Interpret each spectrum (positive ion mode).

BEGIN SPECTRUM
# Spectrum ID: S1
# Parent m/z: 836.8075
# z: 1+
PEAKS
89.0597 : 62
90.0631 : 5
95.0856 : 10 [C7H11+]
97.1013 : 11 [C7H13+]
112.9676 : 6
113.9343 : 7
133.0859 : 49
155.9965 : 9
177.1122 : 19
221.1380 : 13
326.2159 : 11
357.9885 : 10
537.4899 : 12 [C34H65O4+]
537.5254 : 100 [C35H69O3+]
563.4981 : 13
563.5413 : 83 [C37H71O3+]
565.5175 : 13
577.5192 : 43
END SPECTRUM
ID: Ion C53H106NO5+, likely [M+NH4]+ of C53H102O5; structure open. Class: Glycerolipids. Retention time: 819 s. CE 35.

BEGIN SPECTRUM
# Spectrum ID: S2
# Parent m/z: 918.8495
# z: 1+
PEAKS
95.0855 : 12 [C7H11+]
109.1011 : 10 [C8H13+]
135.1171 : 6 [C10H15+]
265.2528 : 6 [C18H33O+]
549.4927 : 8
563.5063 : 6
577.5208 : 17 [C37H69O4+]
591.5348 : 17 [C38H71O4+]
603.5362 : 31 [C39H71O4+]
605.5518 : 33 [C39H73O4+]
617.5518 : 29 [C40H73O4+]
619.5671 : 100 [C40H75O4+]
631.5681 : 10 [C41H75O4+]
633.5847 : 9
645.5834 : 23 [C42H77O4+]
647.5997 : 13 [C42H79O4+]
659.5972 : 6 [C43H79O4+]
918.8623 : 29
END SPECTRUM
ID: triacylglycerol; TG 55:2; C58H108O6; [M+NH4]+. Only the total of carbons and double bonds is known. Retention time: 813 s. CE 35.

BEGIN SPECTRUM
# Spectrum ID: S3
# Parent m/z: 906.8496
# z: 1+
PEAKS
95.0855 : 6 [C7H11+]
577.5201 : 8 [C37H69O4+]
605.5518 : 100 [C39H73O4+]
607.5673 : 45 [C39H75O4+]
633.5831 : 8 [C41H77O4+]
END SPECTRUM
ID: Level 3: TG 54:1 | C57H108O6 | [M+NH4]+. Retention time: 830 s. CE 35.

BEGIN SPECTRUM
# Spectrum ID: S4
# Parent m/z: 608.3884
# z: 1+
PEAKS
87.0442 : 26 [C4H7O2+]
89.0598 : 80 [C4H9O2+]
133.0862 : 100
177.1124 : 32 [C8H17O4+]
179.1831 : 27
340.3546 : 27
END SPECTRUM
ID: [M+NH4]+ of C26H54O14: HO-PEG13-OH, OCCOCCOCCOCCOCCOCCOCCOCCOCCOCCOCCOCCOCCO, or an isomer much like it. Class: Organooxygen compounds. Retention time: 899 s. CE 35.
Structure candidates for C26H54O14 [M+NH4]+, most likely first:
  0.47 HO-PEG13-OH, OCCOCCOCCOCCOCCOCCOCCOCCOCCOCCOCCOCCOCCO
  0.53 other

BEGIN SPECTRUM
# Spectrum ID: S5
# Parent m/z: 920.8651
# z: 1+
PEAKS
95.0857 : 29 [C7H11+]
133.0860 : 100
165.0912 : 100 [C10H13O2+]
177.1124 : 48
313.3105 : 24 [C20H41O2+]
357.3369 : 40 [C22H45O3+]
429.3737 : 70 [C29H49O2+]
577.5217 : 29 [C37H69O4+]
591.5359 : 18 [C38H71O4+]
605.5512 : 73 [C39H73O4+]
607.5679 : 29 [C39H75O4+]
619.5671 : 96 [C40H75O4+]
621.5824 : 89 [C40H77O4+]
633.5793 : 27
647.5989 : 80 [C42H79O4+]
649.6167 : 22
903.6672 : 50
920.8650 : 18 [C58H114NO6+ precursor]
END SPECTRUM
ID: Ion formula probably C58H114NO6+. Retention time: 843 s. CE 35.

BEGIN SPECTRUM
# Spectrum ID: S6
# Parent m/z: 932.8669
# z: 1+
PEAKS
95.0856 : 48 [C7H11+]
107.0856 : 27 [C8H11+]
109.1014 : 25 [C8H13+]
121.1014 : 21 [C9H13+]
133.0860 : 88
165.0911 : 32 [C10H13O2+]
177.1124 : 36
279.2327 : 22 [C18H31O2+]
503.5299 : 26
504.5345 : 36
601.5219 : 31
603.5364 : 74 [C39H71O4+]
605.5464 : 25
615.4991 : 87
617.5147 : 68
633.5080 : 34
633.5788 : 45
932.8677 : 100 [C59H114NO6+ precursor]
END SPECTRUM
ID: [M+NH4]+ of TG 56:2, C59H110O6 (rule-based lipid annotation). Retention time: 823 s. CE 35.

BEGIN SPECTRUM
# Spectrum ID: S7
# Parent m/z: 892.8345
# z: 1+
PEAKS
95.0855 : 14 [C7H11+]
97.1012 : 5 [C7H13+]
109.1013 : 9 [C8H13+]
123.1170 : 5 [C9H15+]
577.5203 : 75 [C37H69O4+]
579.5370 : 6 [C37H71O4+]
591.5364 : 45 [C38H71O4+]
593.5518 : 100 [C38H73O4+]
605.5521 : 40 [C39H73O4+]
619.5674 : 52 [C40H75O4+]
621.5836 : 5 [C40H77O4+]
END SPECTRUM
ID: Level 3: TG 53:1 | C56H106O6 | [M+NH4]+. Retention time: 809 s. CE 35.

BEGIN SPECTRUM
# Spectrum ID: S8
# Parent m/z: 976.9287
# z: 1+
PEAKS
118.9055 : 18
128.1001 : 17
189.1889 : 24
200.0087 : 22
214.7648 : 23
283.9599 : 26
335.7857 : 27
339.0859 : 28
421.8943 : 26
593.5503 : 54 [C38H73O4+]
661.6147 : 100 [C43H81O4+]
703.6607 : 44 [C46H87O4+]
END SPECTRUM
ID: Lipid: TG 59:1 (C62H118O6, [M+NH4]+). Retention time: 888 s. CE 35.

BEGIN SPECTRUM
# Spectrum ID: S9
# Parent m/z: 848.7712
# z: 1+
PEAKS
89.0598 : 18
95.0855 : 12 [C7H11+]
97.1013 : 8 [C7H13+]
105.0699 : 6 [C8H9+]
109.1014 : 5 [C8H13+]
121.1011 : 6 [C9H13+]
133.0860 : 28
177.1126 : 11
186.0585 : 20
225.1281 : 6 [C16H17O+]
241.2167 : 17 [C15H29O2+]
547.4741 : 5 [C35H63O4+]
549.4892 : 100 [C35H65O4+]
551.5018 : 13
575.5045 : 91 [C37H67O4+]
577.5200 : 63 [C37H69O4+]
603.5358 : 14 [C39H71O4+]
635.3866 : 8
END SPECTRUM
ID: Ion formula probably C53H102NO6+. Retention time: 854 s. CE 35.

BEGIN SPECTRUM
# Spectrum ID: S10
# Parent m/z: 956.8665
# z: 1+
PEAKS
109.1014 : 10 [C8H13+]
118.8832 : 9
128.0177 : 11
134.8424 : 9
190.1385 : 13
198.1433 : 12
281.0493 : 13
293.8732 : 13
314.9441 : 15
575.5044 : 15 [C37H67O4+]
599.5027 : 60 [C39H67O4+]
601.5263 : 18
659.5987 : 100 [C43H79O4+]
END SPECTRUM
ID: Ion C61H114NO6+, likely [M+NH4]+ of C61H110O6; structure open. Class: Glycerolipids. Retention time: 808 s. CE 35.

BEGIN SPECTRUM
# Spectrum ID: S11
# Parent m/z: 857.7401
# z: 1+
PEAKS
163.1121 : 4 [C11H15O+]
165.0913 : 27 [C10H13O2+]
205.1227 : 4 [C13H17O2+]
429.3737 : 100 [C29H49O2+]
END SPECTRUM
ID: The ion is C58H97O4+. Class: Prenol lipids. Another ion of the same compound would help confirm this. Retention time: 822 s. CE 35.

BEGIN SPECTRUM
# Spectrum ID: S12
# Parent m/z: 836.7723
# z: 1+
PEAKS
89.0597 : 100
95.0857 : 20 [C7H11+]
97.1012 : 16 [C7H13+]
109.1013 : 17 [C8H13+]
133.0860 : 73
177.1125 : 33
221.1388 : 17
448.4004 : 12 [C25H54NO5+]
537.4889 : 41 [C34H65O4+]
549.4876 : 22 [C35H65O4+]
551.5045 : 17 [C35H67O4+]
563.5051 : 68 [C36H67O4+]
565.5156 : 26
577.5194 : 48 [C37H69O4+]
591.5339 : 20 [C38H71O4+]
602.9901 : 12
723.3546 : 13
836.7715 : 14 [C52H102NO6+ precursor]
END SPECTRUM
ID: The ion is C52H102NO6+. Class: Glycerolipids. Retention time: 831 s. CE 35.

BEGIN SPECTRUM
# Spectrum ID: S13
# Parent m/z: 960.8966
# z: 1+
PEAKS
109.1012 : 5 [C8H13+]
121.1011 : 4 [C9H13+]
575.5029 : 7 [C37H67O4+]
577.5204 : 17 [C37H69O4+]
603.5363 : 35 [C39H71O4+]
659.5998 : 5 [C43H79O4+]
661.6145 : 100 [C43H81O4+]
687.6293 : 11 [C45H83O4+]
689.6442 : 8 [C45H85O4+]
END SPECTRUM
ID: Lipid: TG 58:2 (C61H114O6, [M+NH4]+). Retention time: 857 s. CE 35.

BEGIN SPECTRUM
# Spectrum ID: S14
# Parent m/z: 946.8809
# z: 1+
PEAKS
95.0856 : 24 [C7H11+]
109.1012 : 18 [C8H13+]
133.0861 : 22
165.0911 : 19 [C10H13O2+]
294.8379 : 16
503.6096 : 15
549.4896 : 20 [C35H65O4+]
559.4722 : 14
577.5184 : 33 [C37H69O4+]
591.5372 : 15 [C38H71O4+]
631.5641 : 19
633.5857 : 16
645.5858 : 17
647.5996 : 100 [C42H79O4+]
673.6136 : 43 [C44H81O4+]
675.6306 : 30 [C44H83O4+]
688.5566 : 15
946.8939 : 16
END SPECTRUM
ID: The ion is C60H116NO6+. Class: Glycerolipids. Retention time: 842 s. CE 35.

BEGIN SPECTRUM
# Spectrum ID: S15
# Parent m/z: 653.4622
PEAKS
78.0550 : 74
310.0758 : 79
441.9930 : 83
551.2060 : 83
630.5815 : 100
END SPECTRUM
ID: Unassigned. Retention time: 857 s. CE 35.

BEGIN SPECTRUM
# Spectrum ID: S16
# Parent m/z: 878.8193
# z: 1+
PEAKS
95.0856 : 12 [C7H11+]
97.1013 : 5 [C7H13+]
109.1014 : 7 [C8H13+]
265.2536 : 4 [C18H33O+]
577.5203 : 100 [C37H69O4+]
579.5359 : 97 [C37H71O4+]
605.5520 : 100 [C39H73O4+]
END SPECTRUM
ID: Lipid: TG 52:1 (C55H104O6, [M+NH4]+). Retention time: 805 s. CE 35.

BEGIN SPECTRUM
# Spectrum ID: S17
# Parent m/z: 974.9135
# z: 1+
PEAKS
97.1011 : 11 [C7H13+]
109.1014 : 12 [C8H13+]
117.8522 : 11
121.0829 : 11
142.9453 : 13
157.1470 : 14
185.8887 : 14
196.0596 : 15
281.0383 : 17
287.8050 : 19
297.8313 : 17
456.1576 : 19
577.5188 : 30 [C37H69O4+]
603.5365 : 32 [C39H71O4+]
675.6299 : 100 [C44H83O4+]
701.6431 : 25 [C46H85O4+]
703.6644 : 27
END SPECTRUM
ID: [M+NH4]+ of TG 59:2, C62H116O6 (rule-based lipid annotation). Only the total of carbons and double bonds is known. Retention time: 869 s. CE 35.

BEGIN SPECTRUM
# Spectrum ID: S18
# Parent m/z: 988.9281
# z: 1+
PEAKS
230.0336 : 4
339.2931 : 4
577.5181 : 12 [C37H69O4+]
603.5356 : 43 [C39H71O4+]
689.6451 : 100 [C45H85O4+]
715.6600 : 11 [C47H87O4+]
END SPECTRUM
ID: [M+NH4]+ of TG 60:2, C63H118O6 (rule-based lipid annotation). Sum composition; the individual chains are not resolved. Retention time: 883 s. CE 35.

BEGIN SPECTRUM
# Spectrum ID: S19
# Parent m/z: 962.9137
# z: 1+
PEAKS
103.8951 : 4
109.1014 : 7 [C8H13+]
119.1562 : 4
123.1170 : 9 [C9H15+]
136.1340 : 5
213.0081 : 6
230.9632 : 6
464.3832 : 8
571.2026 : 8
577.5197 : 85 [C37H69O4+]
605.5532 : 14
649.6177 : 9
661.6144 : 16 [C43H81O4+]
663.6307 : 98 [C43H83O4+]
689.6457 : 100 [C45H85O4+]
766.2249 : 8
END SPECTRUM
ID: [M+NH4]+ of TG 58:1, C61H116O6 (rule-based lipid annotation). Sum composition; the individual chains are not resolved. Retention time: 884 s. CE 35.

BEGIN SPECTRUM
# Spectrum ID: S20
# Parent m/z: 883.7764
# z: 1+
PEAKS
95.0854 : 1 [C7H11+]
109.1011 : 1 [C8H13+]
118.9639 : 1
290.8680 : 1
311.0561 : 1
438.0391 : 1
439.7069 : 1
474.3445 : 1
503.1525 : 1
577.5186 : 3
579.5350 : 2
599.5024 : 3 [C37H68NaO4+]
601.5188 : 2
605.5512 : 3 [C39H73O4+]
627.5352 : 2 [C39H72NaO4+]
871.9592 : 1
883.7732 : 100 [C55H104NaO6+ precursor]
END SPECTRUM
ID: Ion C55H104NaO6+, likely [M+Na]+ of C55H104O6; structure open. Class: Glycerolipids. Retention time: 805 s. CE 35.

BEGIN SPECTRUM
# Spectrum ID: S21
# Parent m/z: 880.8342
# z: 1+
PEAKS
95.0856 : 8 [C7H11+]
109.1012 : 6 [C8H13+]
579.5355 : 47 [C37H71O4+]
580.5391 : 100
607.5671 : 26 [C39H75O4+]
608.5706 : 57
END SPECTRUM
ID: [M+NH4]+ of TG 52:0, C55H106O6 (rule-based lipid annotation). Sum composition; the individual chains are not resolved. Retention time: 831 s. CE 35.

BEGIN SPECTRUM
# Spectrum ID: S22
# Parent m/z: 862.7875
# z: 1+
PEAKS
95.0857 : 40 [C7H11+]
109.1013 : 36 [C8H13+]
114.0963 : 16
116.9150 : 14
121.1015 : 19 [C9H13+]
133.0863 : 26
135.1169 : 28 [C10H15+]
176.2140 : 18
254.2843 : 20 [C17H36N+]
263.0574 : 22
372.6764 : 20
532.0449 : 24
560.3673 : 26
563.5042 : 100 [C36H67O4+]
577.5215 : 48 [C37H69O4+]
591.5354 : 92 [C38H71O4+]
603.5375 : 28 [C39H71O4+]
738.5522 : 26
END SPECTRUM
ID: The ion is C54H104NO6+. Class: Glycerolipids. Retention time: 829 s. CE 35.

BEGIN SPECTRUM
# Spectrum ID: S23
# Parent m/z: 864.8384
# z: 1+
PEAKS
94.8551 : 7
95.0856 : 12 [C7H11+]
96.0217 : 10 [C5H4O2+•]
126.9373 : 12
132.0937 : 14 [C10H12+•]
133.0861 : 52
165.0913 : 35 [C10H13O2+]
172.0451 : 16
177.1124 : 32
505.2753 : 21
565.5569 : 100 [C37H73O3+]
577.5181 : 45
591.5731 : 79 [C39H75O3+]
636.8195 : 21
649.8025 : 20
END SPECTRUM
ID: Ion formula probably C55H110NO5+. Retention time: 849 s. CE 35.

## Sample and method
Sample origin: Homo sapiens
Acquired on: Obitrap ID-X Tribrid
Sample: method: reversed-phase C18, positive ESI, lipidomics; clinical group: deceased body donor; decomposition stage: Skeletonised; time: 219 days post-mortem; material: tibial bone
Project: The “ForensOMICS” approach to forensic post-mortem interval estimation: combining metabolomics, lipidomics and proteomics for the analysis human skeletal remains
